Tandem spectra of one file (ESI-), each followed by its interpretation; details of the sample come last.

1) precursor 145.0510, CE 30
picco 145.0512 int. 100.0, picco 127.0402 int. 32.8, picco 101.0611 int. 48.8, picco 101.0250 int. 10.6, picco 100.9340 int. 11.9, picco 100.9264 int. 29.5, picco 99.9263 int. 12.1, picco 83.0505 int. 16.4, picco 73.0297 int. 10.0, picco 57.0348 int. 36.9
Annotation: Level 3: related to the [M-H]- ion of 3-Hydroxyglutaric acid, O=C(O)CC(O)CC(=O)O, with +CH2 -O (-1.9793 Da). So [M-H]- of C6H10O4. The formula is firmer than the structure. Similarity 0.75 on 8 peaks. RT = 38 s.
Fragment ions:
- 57.0348 C3H5O- (loss of C3H4O3)
- 83.0505 C5H7O- (loss of CH2O3)
- 101.0250 C4H5O3- (loss of C2H4O)
- 101.0611 C5H9O2- (loss of CO2)
- 127.0402 C6H7O3- (loss of H2O)
- 145.0512 C6H9O4- precursor

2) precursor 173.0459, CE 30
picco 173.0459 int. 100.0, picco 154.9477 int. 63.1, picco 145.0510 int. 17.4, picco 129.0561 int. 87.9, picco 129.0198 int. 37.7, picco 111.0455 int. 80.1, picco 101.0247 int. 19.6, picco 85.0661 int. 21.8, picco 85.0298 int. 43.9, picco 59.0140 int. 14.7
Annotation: Likely formula C7H10O5 ([M-H]-, ion C7H9O5-). RT = 39 s.
Fragment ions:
- 59.0140 C2H3O2- (loss of C5H6O3)
- 85.0298 C4H5O2- (loss of C3H4O3)
- 85.0661 C5H9O- (loss of C2O4)
- 101.0247 C4H5O3- (loss of C3H4O2)
- 111.0455 C6H7O2- (loss of CH2O3)
- 129.0198 C5H5O4- (loss of C2H4O)
- 129.0561 C6H9O3- (loss of CO2)
- 145.0510 C6H9O4- (loss of CO)
- 173.0459 C7H9O5- precursor
Ranked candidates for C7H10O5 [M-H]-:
- 2-Oxoheptanedioic acid, O=C(O)CCCCC(=O)C(=O)O 0.30
- C=C(C(=O)O)C(O)CCC(=O)O (in silico) 0.05
- 2-(2-oxoethyl)pentanedioic acid, O=CCC(CCC(=O)O)C(=O)O 0.04
- O=C(O)CCC1OC(=O)CC1O (in silico) 0.03
- something else 0.58

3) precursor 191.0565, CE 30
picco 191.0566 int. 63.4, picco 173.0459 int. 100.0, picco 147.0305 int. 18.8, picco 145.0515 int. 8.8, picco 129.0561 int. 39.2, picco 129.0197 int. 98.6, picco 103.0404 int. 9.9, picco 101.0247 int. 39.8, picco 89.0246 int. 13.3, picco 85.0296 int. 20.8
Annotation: Ion formula C7H11O6-; adduct and structure open. RT = 40 s.
Fragment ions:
- 85.0296 C4H5O2- (loss of C3H6O4)
- 89.0246 C3H5O3- (loss of C4H6O3)
- 101.0247 C4H5O3- (loss of C3H6O3)
- 103.0404 C4H7O3- (loss of C3H4O3)
- 129.0197 C5H5O4- (loss of C2H6O2)
- 129.0561 C6H9O3- (loss of CH2O3)
- 145.0515 C6H9O4- (loss of CH2O2)
- 147.0305 C5H7O5- (loss of C2H4O)
- 173.0459 C7H9O5- (loss of H2O)
- 191.0566 C7H11O6- precursor

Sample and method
Mass spectrometer: Thermo Orbitrap Exploris 120
Preparation in this study: Milk culture extracted with methanol and methyl tert-butyl ether, filtered 0.22 um; reversed-phase UHPLC (HSS T3) on Orbitrap, full scan m/z 70-1050, positive and negative ESI; Compound Discoverer.
Sample metadata: material: sterilized milk culture; strain: isolate CR2; group: thermophile; treatment: thermophilic isolate inoculated, 55 C for 48 hours; method: negative ion mode
Title: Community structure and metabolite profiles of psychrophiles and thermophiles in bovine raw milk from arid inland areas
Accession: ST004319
